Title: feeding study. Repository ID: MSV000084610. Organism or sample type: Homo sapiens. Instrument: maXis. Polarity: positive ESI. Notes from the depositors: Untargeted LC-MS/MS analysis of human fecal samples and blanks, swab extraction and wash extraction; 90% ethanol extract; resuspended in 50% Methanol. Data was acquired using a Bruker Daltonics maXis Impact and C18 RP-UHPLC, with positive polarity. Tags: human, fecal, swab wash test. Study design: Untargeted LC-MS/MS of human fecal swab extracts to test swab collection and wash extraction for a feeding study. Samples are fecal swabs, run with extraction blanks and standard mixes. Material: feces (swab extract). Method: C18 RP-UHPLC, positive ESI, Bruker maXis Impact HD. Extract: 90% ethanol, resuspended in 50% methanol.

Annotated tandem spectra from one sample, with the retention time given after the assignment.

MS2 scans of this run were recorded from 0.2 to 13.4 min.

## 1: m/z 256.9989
115.0279 : 23
123.9950 : 58 [C6H3ClN+]
125.9930 : 21
131.0595 : 29
132.9602 : 26
134.9570 : 23
151.0054 : 29
152.0133 : 260
154.0109 : 66
158.9759 : 85 [C7H5Cl2+]
159.9715 : 177 [C6H4Cl2N+]
160.9732 : 64
161.9682 : 84
165.0218 : 23
166.0286 : 178
168.0266 : 31
170.9637 : 58
171.9712 : 141 [C7H4Cl2N+]
172.9657 : 102 [C6H3Cl2N2+]
173.9706 : 60
173.9850 : 67
174.9635 : 48
175.9838 : 30
183.9714 : 54 [C8H4Cl2N+]
185.9681 : 28
186.9821 : 446 [C7H5Cl2N2+]
187.9840 : 32
188.9793 : 219
194.0350 : 83
196.0329 : 30
211.9770 : 171 [C8H4Cl2N3+]
213.9741 : 76
229.0039 : 1000 [C8H7Cl2N4+]
230.0064 : 68
231.0013 : 439
256.9987 : 497 [C9H7Cl2N4O+ (precursor)]
## 2: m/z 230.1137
70.0653 : 511 [C4H8N+]
84.0808 : 54 [C5H10N+]
86.0494 : 46
86.0951 : 51 [C5H12N+]
90.0546 : 69 [C3H8NO2+]
95.0615 : 92 [C5H7N2+]
96.0818 : 71 [C6H10N+]
99.0168 : 101 [C3H3N2O2+]
100.0735 : 50 [C5H10NO+]
109.0630 : 70
110.0230 : 69 [C5H4NO2+]
113.0704 : 159 [C5H9N2O+]
115.0864 : 96 [C5H11N2O+]
116.0709 : 60 [C5H10NO2+]
136.0851 : 55 [C7H10N3+]
138.1028 : 188 [C7H12N3+]
139.0868 : 223 [C7H11N2O+]
141.0667 : 134 [C6H9N2O2+]
141.0974 : 50
142.0859 : 158 [C7H12NO2+]
146.0573 : 69
155.0787 : 93
159.0754 : 135 [C6H11N2O3+]
160.0748 : 57
166.0480 : 67 [C8H8NO3+]
166.0970 : 93 [C8H12N3O+]
167.0711 : 54
168.0712 : 47
184.1082 : 824 [C8H14N3O2+]
185.1106 : 94
212.1017 : 130 [C9H14N3O3+]
230.1132 : 1000 [C9H16N3O4+ (precursor)]
## 3: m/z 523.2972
99.0433 : 50 [C5H7O2+]
109.1011 : 56 [C8H13+]
121.0613 : 65 [C6H10NaO+]
123.0404 : 132
123.0790 : 87
139.0078 : 75
139.0736 : 53
153.0885 : 84
165.0879 : 80 [C8H14NaO2+]
177.0904 : 56 [C11H13O2+]
179.0668 : 68 [C8H12NaO3+]
181.0807 : 141
193.0802 : 77
197.0779 : 66
207.0571 : 78
209.0779 : 147
221.1081 : 67
223.0930 : 123
237.1094 : 84
253.1003 : 52
263.1213 : 86 [C13H20NaO4+]
265.1018 : 65
267.1168 : 81
277.1374 : 89 [C14H22NaO4+]
279.1156 : 88
281.1352 : 64
293.1669 : 56
295.1484 : 98 [C14H24NaO5+]
307.1568 : 50
309.1316 : 59
309.1665 : 78
461.2916 : 122 [C27H41O6+]
479.3045 : 56
505.2841 : 239 [C30H42NaO5+]
521.2749 : 52
523.2990 : 1000 [C30H44NaO6+ (precursor)]
## 4: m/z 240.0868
84.0787 : 32
86.0976 : 33
94.0287 : 330 [C5H4NO+]
101.0601 : 73 [C5H9O2+]
105.0321 : 44 [C7H5O+]
112.0388 : 905 [C5H6NO2+]
113.0422 : 36
121.1007 : 41 [C9H13+]
122.0234 : 538 [C6H4NO2+]
122.0576 : 32
123.0265 : 64
123.0678 : 195
124.0799 : 53
125.0241 : 32
134.0594 : 58 [C8H8NO+]
138.0538 : 34
140.0343 : 688 [C6H6NO3+]
141.0422 : 34
147.0619 : 38
148.0737 : 48 [C9H10NO+]
150.0557 : 192 [C8H8NO2+]
151.0891 : 36
166.0581 : 31
166.0970 : 1000
167.1008 : 68
177.0786 : 36
178.0900 : 45
179.0570 : 112
181.0846 : 35
194.0827 : 138
196.1046 : 107
212.1026 : 657
214.1161 : 32
224.0994 : 31
238.1058 : 31
240.0860 : 85 [C11H14NO5+ (precursor)]
## 5: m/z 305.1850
95.0851 : 108 [C7H11+]
96.0444 : 20
108.0806 : 174 [C7H10N+]
110.0959 : 34
120.0797 : 71 [C8H10N+]
121.0883 : 96
122.0943 : 40
123.0807 : 32
124.0754 : 165 [C7H10NO+]
125.0777 : 21
134.0963 : 31
138.0908 : 218 [C8H12NO+]
162.0899 : 110 [C10H12NO+]
166.0858 : 136 [C9H12NO2+]
167.0929 : 56
168.1016 : 25
180.1014 : 1000 [C10H14NO2+]
181.1043 : 96
217.1689 : 25
217.9459 : 91
219.9427 : 75
231.1236 : 36
242.9432 : 20
245.1647 : 173 [C15H21N2O+]
246.1683 : 27
302.9930 : 31
## 6: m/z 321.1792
83.0854 : 143 [C6H11+]
108.0800 : 770 [C7H10N+]
109.0835 : 48
122.0954 : 55 [C8H12N+]
126.0905 : 325 [C7H12NO+]
134.0953 : 57 [C9H12N+]
136.0748 : 676 [C8H10NO+]
137.0775 : 56
150.0904 : 1000 [C9H12NO+]
151.0941 : 77
168.1010 : 682 [C9H14NO2+]
169.1042 : 62
178.0845 : 325 [C10H12NO2+]
179.0885 : 42
196.0957 : 210 [C10H14NO3+]
233.1637 : 80 [C14H21N2O+]
261.1586 : 64 [C15H21N2O2+]
275.1724 : 64 [C16H23N2O2+]
285.1594 : 26
## 7: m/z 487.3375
95.0843 : 40 [C7H11+]
107.0833 : 39 [C8H11+]
119.0855 : 48 [C9H11+]
121.0989 : 48 [C9H13+]
123.0393 : 49
123.0807 : 27
123.1144 : 29 [C9H15+]
133.0991 : 86 [C10H13+]
135.1151 : 30 [C10H15+]
137.0566 : 27
145.1023 : 31 [C11H13+]
147.1150 : 63 [C11H15+]
149.0964 : 37 [C10H13O+]
151.1100 : 26 [C10H15O+]
159.1150 : 35 [C12H15+]
161.1301 : 31 [C12H17+]
173.1296 : 46
175.1465 : 102 [C13H19+]
177.1240 : 35
187.1456 : 43 [C14H19+]
189.1630 : 90 [C14H21+]
191.1422 : 42 [C13H19O+]
199.1478 : 29 [C15H19+]
203.1421 : 26 [C14H19O+]
205.1559 : 27 [C14H21O+]
209.0764 : 51
215.1412 : 37 [C15H19O+]
217.1578 : 40 [C15H21O+]
233.1519 : 53 [C15H21O2+]
235.1687 : 100 [C15H23O2+]
251.1580 : 35
317.2090 : 108 [C20H29O3+]
405.3184 : 25
423.3223 : 34 [C29H43O2+]
451.3192 : 26 [C30H43O3+]
487.3379 : 1000 [C30H47O5+ (precursor)]
## 8: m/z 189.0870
82.0649 : 81 [C5H8N+]
84.0449 : 1000 [C4H6NO+]
84.0813 : 598 [C5H10N+]
85.0292 : 46 [C4H5O2+]
85.0474 : 111
85.0846 : 55
99.0561 : 55 [C4H7N2O+]
102.0553 : 64 [C4H8NO2+]
109.0637 : 63
112.0761 : 47 [C6H10NO+]
124.0750 : 56
128.0708 : 116 [C6H10NO2+]
130.0499 : 930 [C5H8NO3+]
131.0503 : 43
142.0859 : 107
## 9: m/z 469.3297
95.0849 : 19 [C7H11+]
107.0849 : 22 [C8H11+]
119.0847 : 35 [C9H11+]
121.1006 : 48 [C9H13+]
123.0426 : 20
123.0800 : 34
133.0998 : 29 [C10H13+]
135.1163 : 35 [C10H15+]
147.1156 : 28 [C11H15+]
149.0953 : 75 [C10H13O+]
149.1306 : 26 [C11H17+]
173.1327 : 34 [C13H17+]
175.1482 : 68 [C13H19+]
177.1278 : 31 [C12H17O+]
177.1625 : 24 [C13H21+]
181.0844 : 20
187.1478 : 28 [C14H19+]
189.1628 : 98 [C14H21+]
191.1419 : 31 [C13H19O+]
205.1570 : 37 [C14H21O+]
207.1733 : 33 [C14H23O+]
209.0775 : 30
217.1584 : 90 [C15H21O+]
219.1387 : 19 [C14H19O2+]
233.1523 : 66 [C15H21O2+]
235.1683 : 68 [C15H23O2+]
263.1637 : 27 [C16H23O3+]
271.2040 : 34 [C19H27O+]
317.2106 : 121 [C20H29O3+]
318.2145 : 21
405.3138 : 36 [C29H41O+]
406.3168 : 21
423.3248 : 122 [C29H43O2+]
424.3325 : 23
451.3203 : 19 [C30H43O3+]
469.3297 : 1000 [C30H45O4+ (precursor)]
## 10: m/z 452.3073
85.1010 : 13
93.0452 : 11
95.0600 : 33 [C5H7N2+]
97.1009 : 15
107.0839 : 17
108.0872 : 9
109.0997 : 9
110.0697 : 427 [C5H8N3+]
111.0740 : 43
112.0867 : 38 [C5H10N3+]
113.0948 : 21 [C7H13O+]
121.0624 : 9
123.0397 : 9
123.0777 : 14
133.1007 : 16
139.0714 : 9
156.0750 : 374 [C6H10N3O2+]
157.0159 : 9
157.0768 : 24
175.0265 : 9
180.0988 : 11
193.0823 : 13
209.0759 : 23
237.1075 : 9
267.1182 : 14
325.1568 : 9
388.2889 : 12
391.2961 : 15
406.3022 : 353 [C23H40N3O3+]
407.3047 : 100
408.3166 : 43 [C23H42N3O3+]
409.3257 : 10
434.2988 : 15
435.2852 : 10
449.2403 : 12
452.3069 : 1000 [C24H42N3O5+ (precursor)]
## 11: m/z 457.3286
95.0850 : 23 [C7H11+]
97.0641 : 22 [C6H9O+]
119.0844 : 42 [C9H11+]
121.1002 : 58 [C9H13+]
123.0412 : 45
137.0943 : 35 [C9H13O+]
147.1165 : 44 [C11H15+]
149.0943 : 66 [C10H13O+]
161.0957 : 34 [C11H13O+]
161.1323 : 33 [C12H17+]
163.1469 : 30 [C12H19+]
165.0919 : 29 [C10H13O2+]
173.1321 : 49 [C13H17+]
175.1474 : 142 [C13H19+]
177.1630 : 39 [C13H21+]
181.0809 : 26
189.1631 : 100 [C14H21+]
193.0785 : 22
209.0759 : 23
213.1642 : 26 [C16H21+]
217.1572 : 75 [C15H21O+]
221.1518 : 93 [C14H21O2+]
235.1673 : 68 [C15H23O2+]
245.1881 : 27 [C17H25O+]
251.1273 : 24 [C14H19O4+]
255.1193 : 28
263.1617 : 55 [C16H23O3+]
267.1191 : 25
271.2056 : 33 [C19H27O+]
291.1943 : 41 [C18H27O3+]
317.2086 : 98 [C20H29O3+]
318.2128 : 25
393.3136 : 37 [C28H41O+]
411.3243 : 57 [C28H43O2+]
439.3157 : 29 [C29H43O3+]
457.3284 : 1000 [C29H45O4+ (precursor)]
## 12: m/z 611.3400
126.0921 : 23
180.1004 : 62 [C10H14NO2+]
194.0803 : 57 [C10H12NO3+]
289.1535 : 39
301.1530 : 131 [C17H21N2O3+]
302.1580 : 28
329.1479 : 82
330.1522 : 22
331.1610 : 25
343.1643 : 208
344.1715 : 494
345.1759 : 103
361.1739 : 23
466.2296 : 42 [C26H32N3O5+]
468.2462 : 1000
469.2499 : 346
470.2542 : 54
471.2534 : 24
486.2585 : 37
593.3303 : 558 [C33H45N4O6+]
594.3310 : 245
595.3355 : 47
611.3389 : 50 [C33H47N4O7+ (precursor)]
## 13: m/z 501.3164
95.0843 : 24 [C7H11+]
105.0691 : 19 [C8H9+]
119.0841 : 36 [C9H11+]
121.0999 : 29 [C9H13+]
123.0412 : 19
145.0997 : 18 [C11H13+]
149.0945 : 20 [C10H13O+]
159.1156 : 43 [C12H15+]
161.1314 : 32 [C12H17+]
173.1308 : 64 [C13H17+]
175.1460 : 74 [C13H19+]
189.1627 : 43 [C14H21+]
191.1423 : 20 [C13H19O+]
199.1458 : 25 [C15H19+]
201.1254 : 24 [C14H17O+]
203.1420 : 18 [C14H19O+]
217.1554 : 45 [C15H21O+]
219.1359 : 73 [C14H19O2+]
229.1191 : 27 [C15H17O2+]
235.1658 : 31 [C15H23O2+]
245.1516 : 34 [C16H21O2+]
247.1294 : 70 [C15H19O3+]
253.1938 : 24 [C19H25+]
265.1403 : 144 [C15H21O4+]
266.1441 : 25
283.1510 : 35 [C15H23O5+]
299.1973 : 41 [C20H27O2+]
300.1997 : 18
317.2077 : 23 [C20H29O3+]
391.2947 : 20 [C28H39O+]
419.2897 : 38 [C29H39O2+]
437.3010 : 170 [C29H41O3+]
438.3046 : 74
455.3110 : 128 [C29H43O4+]
456.3136 : 38
501.3158 : 1000 [C30H45O6+ (precursor)]
## 14: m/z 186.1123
69.0700 : 69 [C5H9+]
81.0689 : 110 [C6H9+]
83.0858 : 279 [C6H11+]
84.9583 : 54
97.0647 : 99 [C6H9O+]
98.0965 : 186 [C6H12N+]
109.0638 : 97 [C7H9O+]
125.0593 : 61 [C7H9O2+]
126.0921 : 1000 [C7H12NO+]
127.0927 : 80
154.0610 : 45
155.0350 : 43
186.1117 : 50 [C9H16NO3+ (precursor)]
## 15: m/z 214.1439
79.0561 : 64
83.0496 : 48 [C5H7O+]
83.0856 : 790 [C6H11+]
84.9611 : 64
90.9034 : 44
91.0555 : 80 [C7H7+]
95.0859 : 79 [C7H11+]
96.0430 : 45 [C5H6NO+]
97.0629 : 61 [C6H9O+]
98.0619 : 88
98.0971 : 344 [C6H12N+]
108.0802 : 84 [C7H10N+]
109.0665 : 61
110.0622 : 52
111.0794 : 73 [C7H11O+]
117.0695 : 55 [C9H9+]
122.0958 : 79 [C8H12N+]
123.0828 : 48
124.1126 : 46 [C8H14N+]
125.0952 : 46 [C8H13O+]
126.0915 : 1000 [C7H12NO+]
127.0947 : 49
139.0076 : 76
140.1092 : 103
150.1262 : 76 [C10H16N+]
157.0160 : 43
168.1382 : 171 [C10H18NO+]
178.1209 : 52 [C11H16NO+]
196.1319 : 298 [C11H18NO2+]
## 16: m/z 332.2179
86.0965 : 90 [C5H12N+]
110.0967 : 139 [C7H12N+]
112.1154 : 52
123.0782 : 67
127.1219 : 200 [C7H15N2+]
144.1035 : 50
163.0340 : 50 [C4H7N2O5+]
173.1274 : 1000 [C8H17N2O2+]
174.1308 : 63
277.1435 : 61
303.1435 : 71
317.1715 : 56
## 17: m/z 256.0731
115.0540 : 29
116.0617 : 40
125.0148 : 99 [C7H6Cl+]
127.0121 : 26
144.0565 : 250 [C7H11ClN+]
151.0303 : 181 [C9H8Cl+]
153.0274 : 41
154.0416 : 40
178.0411 : 20
179.0254 : 72 [C10H8ClO+]
196.0519 : 1000 [C10H11ClNO+]
197.0552 : 91
198.0491 : 228

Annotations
1 (256.9989): Ion C9H7Cl2N4O+, likely [M+H]+ of C9H6Cl2N4O; structure open. Class: Benzene and substituted derivatives. RT = 3.8 min.
Candidates for C9H6Cl2N4O [M+H]+, with the chance of each: 3-amino-6-(2,3-dichlorophenyl)-4H-1,2,4-triazin-5-one, Nc1nnc(-c2cccc(Cl)c2Cl)c(=O)[nH]1 (48%); none of these (52%)
2 (230.1137): Ion formula C9H16N3O4+; adduct and structure open. Class: Carboxylic acids and derivatives. RT = 0.4 min
3 (523.2972): Ion C30H44NaO6+, likely [M+Na]+ of C30H44O6; structure open. Class: Prenol lipids. Another ion of the same compound would help confirm this. RT = 6.4 min
4 (240.0868): Ion C11H14NO5+, likely [M+H]+ of C11H13NO5; structure open. RT = 0.4 min
5 (305.1850): Ion formula C17H25N2O3+; adduct and structure open. RT = 4.2 min
6 (321.1792): Ion C17H25N2O4+, likely [M+H]+ of C17H24N2O4; structure open. RT = 4.4 min
7 (487.3375): Ion formula C30H47O5+; adduct and structure open. RT = 6.0 min
8 (189.0870): Ion formula C7H13N2O4+; adduct and structure open. Class: Carboxylic acids and derivatives. RT = 0.3 min.
Candidates for C7H12N2O4 [M+H]+, with the chance of each: Aceglutamide, CC(=O)NC(CCC(N)=O)C(=O)O (36%); 5-acetamido-2-amino-5-oxopentanoic acid, CC(=O)NC(=O)CCC(N)C(=O)O (7%); none of these (57%)
9 (469.3297): Ion formula C30H45O4+; adduct and structure open. RT = 7.6 min
10 (452.3073): Ion C24H42N3O5+, likely [M+H]+ of C24H41N3O5; structure open. Class: Carboxylic acids and derivatives. RT = 4.9 min.
Candidates for C24H41N3O5 [M+H]+, with the chance of each: O=C(O)CCCCCCCCCCCCCCCCC(=O)NC(Cc1cnc[nH]1)C(=O)O (in silico) (12%); O=C(CCCCCCCC1OC1CCCCCCCCO)NC(Cc1cnc[nH]1)C(=O)O (in silico) (4%); none of these (84%)
11 (457.3286): Ion C29H45O4+, likely [M+H]+ of C29H44O4; structure open. RT = 7.0 min.
Candidates for C29H44O4 [M+H]+, with the chance of each: CC1C(O)CCC2(C)C1CCC1(C)C2C(=O)C=C2C3CC(C)(C(=O)O)CCC3(C)CCC21C (29%); CC12CCC(C(=O)O)CC1C1=CC(=O)C3C4(C)CCC(O)C(C)(C)C4CCC3(C)C1(C)CC2 (19%); CC1(C(=O)O)CCC2(C)CCC3C(=CC(=O)C4C3(C)CCC3C(C)(C)C(O)CCC34C)C2C1 (8%); CC1(C(=O)O)CCC2(C)CCC3(C)C(=CC(=O)C4C3CCC3C(C)(C)C(O)CCC43C)C2C1 (4%); none of these (40%)
12 (611.3400): Ion C33H47N4O7+, likely [M+H]+ of C33H46N4O7; structure open. Class: Tetrapyrroles and derivatives. RT = 4.5 min.
Candidates for C33H46N4O7 [M+H]+, with the chance of each: CCC1C(C=C2NC(Cc3[nH]c(CC4NC(=O)C(C(C)O)=C4C)c(C)c3CCC(=O)O)=C(CCC(=O)O)C2C)NC(=O)C1C (6%); CC=C1C(O)NC(Cc2[nH]c(C=c3[nH]c(=C(O)C4NC(=O)C(C)C4CC)c(C)c3CCC(=O)O)c(CCC(=O)O)c2C)C1C (6%); none of these (88%)
13 (501.3164): Ion C30H45O6+, likely [M+H]+ of C30H44O6; structure open. Class: Prenol lipids. RT = 6.1 min
14 (186.1123): Ion C9H16NO3+, likely [M+H]+ of C9H15NO3; structure open. RT = 3.4 min
15 (214.1439): Ion C11H20NO3+, likely [M+H]+ of C11H19NO3; structure open. RT = 3.5 min
16 (332.2179): Ion C15H30N3O5+, likely [M+H]+ of C15H29N3O5; structure open. Class: Carboxylic acids and derivatives. RT = 2.9 min
17 (256.0731): Ion C12H15ClNO3+, likely [M+H]+ of C12H14ClNO3; structure open. RT = 4.1 min.
Candidates for C12H14ClNO3 [M+H]+, with the chance of each: 4-acetamido-3-(4-chlorophenyl)butanoic acid, CC(=O)NCC(CC(=O)O)c1ccc(Cl)cc1 (38%); none of these (62%)
